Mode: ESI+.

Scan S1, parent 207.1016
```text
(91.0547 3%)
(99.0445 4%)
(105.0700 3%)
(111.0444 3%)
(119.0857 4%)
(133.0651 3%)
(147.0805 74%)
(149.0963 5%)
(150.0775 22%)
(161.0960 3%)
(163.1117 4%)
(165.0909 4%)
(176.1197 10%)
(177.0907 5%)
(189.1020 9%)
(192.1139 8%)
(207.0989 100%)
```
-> Unassigned. RT = 2.7 min

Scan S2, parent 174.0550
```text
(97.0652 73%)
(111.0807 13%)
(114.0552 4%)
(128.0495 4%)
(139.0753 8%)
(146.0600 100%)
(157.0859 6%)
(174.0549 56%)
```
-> Likely formula C10H7NO2 ([M+H]+, ion C10H8NO2+). RT = 2.8 min.
Peak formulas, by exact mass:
- m/z 174.0549 C10H8NO2+ (precursor)
- m/z 146.0600 C9H8NO+
- m/z 128.0495 C9H6N+
Structure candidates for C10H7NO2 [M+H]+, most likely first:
- 2-quinolinecarboxylic acid, O=C(O)c1ccc2ccccc2n1 (0.44)
- something else (0.56)

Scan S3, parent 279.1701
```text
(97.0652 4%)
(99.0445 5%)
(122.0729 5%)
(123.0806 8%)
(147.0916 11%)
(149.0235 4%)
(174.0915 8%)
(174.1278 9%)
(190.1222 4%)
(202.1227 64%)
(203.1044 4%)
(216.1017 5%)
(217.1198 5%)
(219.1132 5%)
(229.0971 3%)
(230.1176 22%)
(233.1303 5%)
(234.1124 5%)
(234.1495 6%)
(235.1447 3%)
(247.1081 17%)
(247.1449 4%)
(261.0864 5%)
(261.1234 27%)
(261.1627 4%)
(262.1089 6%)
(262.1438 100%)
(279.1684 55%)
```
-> Unknown. RT = 2.8 min

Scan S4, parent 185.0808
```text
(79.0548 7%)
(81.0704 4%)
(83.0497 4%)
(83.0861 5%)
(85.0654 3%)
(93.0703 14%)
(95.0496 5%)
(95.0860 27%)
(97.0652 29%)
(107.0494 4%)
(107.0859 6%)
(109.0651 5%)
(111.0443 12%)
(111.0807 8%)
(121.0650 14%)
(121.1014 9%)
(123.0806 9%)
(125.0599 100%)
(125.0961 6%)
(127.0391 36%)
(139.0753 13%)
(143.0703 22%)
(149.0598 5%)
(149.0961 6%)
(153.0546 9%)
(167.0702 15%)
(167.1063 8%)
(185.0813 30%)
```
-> Likely formula C9H12O4 ([M+H]+, ion C9H13O4+). RT = 3.1 min.
Peak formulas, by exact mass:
- m/z 185.0813 C9H13O4+ (precursor)
- m/z 167.0702 C9H11O3+
- m/z 153.0546 C8H9O3+
- m/z 149.0598 C9H9O2+
- m/z 143.0703 C7H11O3+
- m/z 139.0753 C8H11O2+
- m/z 127.0391 C6H7O3+
- m/z 125.0599 C7H9O2+
- m/z 121.0650 C8H9O+
- m/z 111.0807 C7H11O+
- m/z 111.0443 C6H7O2+
- m/z 109.0651 C7H9O+
- m/z 107.0859 C8H11+
- m/z 97.0652 C6H9O+
- m/z 95.0860 C7H11+
- m/z 95.0496 C6H7O+
- m/z 93.0703 C7H9+
- m/z 83.0861 C6H11+
- m/z 83.0497 C5H7O+
- m/z 81.0704 C6H9+
- m/z 79.0548 C6H7+

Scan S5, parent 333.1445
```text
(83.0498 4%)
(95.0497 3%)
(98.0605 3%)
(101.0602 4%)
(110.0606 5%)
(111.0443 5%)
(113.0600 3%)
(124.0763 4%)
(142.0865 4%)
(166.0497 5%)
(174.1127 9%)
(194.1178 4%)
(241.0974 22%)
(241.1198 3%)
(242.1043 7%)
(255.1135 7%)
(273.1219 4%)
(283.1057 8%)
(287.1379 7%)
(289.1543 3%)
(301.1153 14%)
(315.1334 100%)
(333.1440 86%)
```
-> Composition C17H21N2O5+; not identified further. RT = 3.2 min.
Peak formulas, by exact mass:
- m/z 333.1440 C17H21N2O5+ (precursor)
- m/z 315.1334 C17H19N2O4+
- m/z 255.1135 C15H15N2O2+
- m/z 241.0974 C14H13N2O2+
- m/z 194.1178 C11H16NO2+
- m/z 174.1127 C8H16NO3+
- m/z 166.0497 C8H8NO3+
- m/z 142.0865 C7H12NO2+
- m/z 111.0443 C6H7O2+
- m/z 110.0606 C6H8NO+
- m/z 83.0498 C5H7O+

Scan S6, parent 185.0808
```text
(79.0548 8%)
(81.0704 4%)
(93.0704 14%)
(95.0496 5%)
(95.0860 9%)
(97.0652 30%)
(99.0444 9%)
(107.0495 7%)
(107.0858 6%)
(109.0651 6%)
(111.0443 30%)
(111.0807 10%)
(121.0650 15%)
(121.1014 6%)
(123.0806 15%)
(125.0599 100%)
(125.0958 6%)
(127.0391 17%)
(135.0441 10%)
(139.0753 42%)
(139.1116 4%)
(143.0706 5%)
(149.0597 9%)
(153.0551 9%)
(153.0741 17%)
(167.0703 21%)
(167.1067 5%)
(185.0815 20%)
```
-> Composition C9H13O4+; not identified further. RT = 3.6 min.
Peak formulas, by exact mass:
- m/z 185.0815 C9H13O4+ (precursor)
- m/z 167.0703 C9H11O3+
- m/z 153.0551 C8H9O3+
- m/z 149.0597 C9H9O2+
- m/z 143.0706 C7H11O3+
- m/z 139.0753 C8H11O2+
- m/z 135.0441 C8H7O2+
- m/z 127.0391 C6H7O3+
- m/z 125.0599 C7H9O2+
- m/z 121.0650 C8H9O+
- m/z 111.0807 C7H11O+
- m/z 111.0443 C6H7O2+
- m/z 109.0651 C7H9O+
- m/z 107.0858 C8H11+
- m/z 107.0495 C7H7O+
- m/z 99.0444 C5H7O2+
- m/z 97.0652 C6H9O+
- m/z 95.0860 C7H11+
- m/z 95.0496 C6H7O+
- m/z 93.0704 C7H9+
- m/z 81.0704 C6H9+
- m/z 79.0548 C6H7+

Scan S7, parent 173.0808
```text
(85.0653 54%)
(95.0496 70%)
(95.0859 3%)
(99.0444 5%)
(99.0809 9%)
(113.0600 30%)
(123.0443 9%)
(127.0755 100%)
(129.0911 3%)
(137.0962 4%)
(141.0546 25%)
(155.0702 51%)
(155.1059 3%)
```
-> Composition C8H13O4+; not identified further. RT = 3.6 min.
Peak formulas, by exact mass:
- m/z 155.0702 C8H11O3+
- m/z 141.0546 C7H9O3+
- m/z 127.0755 C7H11O2+
- m/z 123.0443 C7H7O2+
- m/z 113.0600 C6H9O2+
- m/z 99.0809 C6H11O+
- m/z 99.0444 C5H7O2+
- m/z 95.0496 C6H7O+
- m/z 85.0653 C5H9O+

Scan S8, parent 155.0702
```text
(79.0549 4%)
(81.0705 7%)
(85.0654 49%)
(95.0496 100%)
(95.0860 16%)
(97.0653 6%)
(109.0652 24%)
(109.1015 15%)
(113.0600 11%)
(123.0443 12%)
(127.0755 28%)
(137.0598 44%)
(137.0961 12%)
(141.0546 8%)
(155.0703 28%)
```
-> Composition C8H11O3+; not identified further. Co-elutes with S7, which gives this ion as a fragment: possibly formed in the source. RT = 3.7 min.
Peak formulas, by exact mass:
- m/z 155.0703 C8H11O3+ (precursor)
- m/z 141.0546 C7H9O3+
- m/z 137.0598 C8H9O2+
- m/z 127.0755 C7H11O2+
- m/z 123.0443 C7H7O2+
- m/z 113.0600 C6H9O2+
- m/z 109.0652 C7H9O+
- m/z 97.0653 C6H9O+
- m/z 95.0496 C6H7O+
- m/z 85.0654 C5H9O+
- m/z 81.0705 C6H9+

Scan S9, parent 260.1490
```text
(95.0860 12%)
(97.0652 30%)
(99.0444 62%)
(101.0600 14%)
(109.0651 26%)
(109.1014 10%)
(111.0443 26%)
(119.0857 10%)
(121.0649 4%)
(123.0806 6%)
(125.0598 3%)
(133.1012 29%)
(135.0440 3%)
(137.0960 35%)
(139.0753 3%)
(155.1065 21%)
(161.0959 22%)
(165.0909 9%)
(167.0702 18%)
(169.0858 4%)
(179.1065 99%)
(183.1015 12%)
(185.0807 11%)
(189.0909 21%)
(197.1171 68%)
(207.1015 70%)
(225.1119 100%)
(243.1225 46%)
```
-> Composition C12H22NO5+; not identified further. RT = 3.9 min.
Peak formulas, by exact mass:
- m/z 243.1225 C12H19O5+
- m/z 225.1119 C12H17O4+
- m/z 207.1015 C12H15O3+
- m/z 197.1171 C11H17O3+
- m/z 189.0909 C12H13O2+
- m/z 185.0807 C9H13O4+
- m/z 183.1015 C10H15O3+
- m/z 179.1065 C11H15O2+
- m/z 169.0858 C9H13O3+
- m/z 167.0702 C9H11O3+
- m/z 165.0909 C10H13O2+
- m/z 161.0959 C11H13O+
- m/z 155.1065 C9H15O2+
- m/z 121.0649 C8H9O+
- m/z 119.0857 C9H11+
- m/z 111.0443 C6H7O2+
- m/z 109.1014 C8H13+
- m/z 109.0651 C7H9O+
- m/z 101.0600 C5H9O2+
- m/z 99.0444 C5H7O2+
- m/z 97.0652 C6H9O+
- m/z 95.0860 C7H11+

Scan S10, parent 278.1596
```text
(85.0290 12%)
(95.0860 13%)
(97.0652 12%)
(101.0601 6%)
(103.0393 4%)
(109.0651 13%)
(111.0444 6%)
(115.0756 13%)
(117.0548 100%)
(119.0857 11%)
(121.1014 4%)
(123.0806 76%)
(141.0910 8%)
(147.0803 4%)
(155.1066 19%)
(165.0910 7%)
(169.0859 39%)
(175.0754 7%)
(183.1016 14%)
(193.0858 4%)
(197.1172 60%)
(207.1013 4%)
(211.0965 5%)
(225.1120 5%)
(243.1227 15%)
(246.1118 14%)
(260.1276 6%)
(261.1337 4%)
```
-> Composition C12H24NO6+; not identified further. RT = 3.9 min.
Peak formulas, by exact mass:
- m/z 243.1227 C12H19O5+
- m/z 225.1120 C12H17O4+
- m/z 211.0965 C11H15O4+
- m/z 197.1172 C11H17O3+
- m/z 183.1016 C10H15O3+
- m/z 175.0754 C11H11O2+
- m/z 169.0859 C9H13O3+
- m/z 165.0910 C10H13O2+
- m/z 155.1066 C9H15O2+
- m/z 141.0910 C8H13O2+
- m/z 119.0857 C9H11+
- m/z 117.0548 C5H9O3+
- m/z 115.0756 C6H11O2+
- m/z 111.0444 C6H7O2+
- m/z 109.0651 C7H9O+
- m/z 103.0393 C4H7O3+
- m/z 101.0601 C5H9O2+
- m/z 97.0652 C6H9O+
- m/z 95.0860 C7H11+
- m/z 85.0290 C4H5O2+

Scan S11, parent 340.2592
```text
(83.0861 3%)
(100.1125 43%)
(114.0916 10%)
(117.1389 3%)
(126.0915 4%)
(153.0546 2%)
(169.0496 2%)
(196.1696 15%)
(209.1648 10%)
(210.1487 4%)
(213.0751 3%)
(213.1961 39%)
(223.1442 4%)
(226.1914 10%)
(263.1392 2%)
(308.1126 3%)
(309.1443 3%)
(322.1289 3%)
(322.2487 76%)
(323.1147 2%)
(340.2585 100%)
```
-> Likely formula C18H33N3O3 ([M+H]+, ion C18H34N3O3+). Likely class: Lactams. RT = 3.9 min.
Peak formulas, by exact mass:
- m/z 340.2585 C18H34N3O3+ (precursor)
- m/z 322.2487 C18H32N3O2+
- m/z 226.1914 C12H24N3O+
- m/z 223.1442 C12H19N2O2+
- m/z 213.1961 C12H25N2O+
- m/z 210.1487 C12H20NO2+
- m/z 209.1648 C12H21N2O+
- m/z 196.1696 C12H22NO+
- m/z 126.0915 C7H12NO+
- m/z 114.0916 C6H12NO+
- m/z 100.1125 C6H14N+
- m/z 83.0861 C6H11+
Structure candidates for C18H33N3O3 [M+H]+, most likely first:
- O=C1CCCCCNC(=O)CCCCC(=O)NCCCCCCN1 (in silico) (0.17)
- O=C1CCCCCNC(=O)CCCCCNC(=O)CCCCCN1 (0.12)
- something else (0.71)

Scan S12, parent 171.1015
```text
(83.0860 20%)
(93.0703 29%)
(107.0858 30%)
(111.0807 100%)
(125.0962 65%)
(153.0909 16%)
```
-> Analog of 3-phenyllactic acid (O=C(O)C(O)Cc1ccccc1); mass difference +4.0313, +H4. That gives C9H14O3 ([M+H]+). Suggests four more hydrogens. The scaffold is a hypothesis. RT = 4.1 min.
Peak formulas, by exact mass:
- m/z 153.0909 C9H13O2+
- m/z 125.0962 C8H13O+
- m/z 111.0807 C7H11O+
- m/z 107.0858 C8H11+
- m/z 93.0703 C7H9+
- m/z 83.0860 C6H11+

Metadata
Source given for the study: environmental samples
Acquired on: Q Exactive
Study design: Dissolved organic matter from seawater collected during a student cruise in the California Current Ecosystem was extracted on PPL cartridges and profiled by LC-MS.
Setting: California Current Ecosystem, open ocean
Material: seawater dissolved organic matter
Extract: solid-phase extraction, PPL cartridge
Project: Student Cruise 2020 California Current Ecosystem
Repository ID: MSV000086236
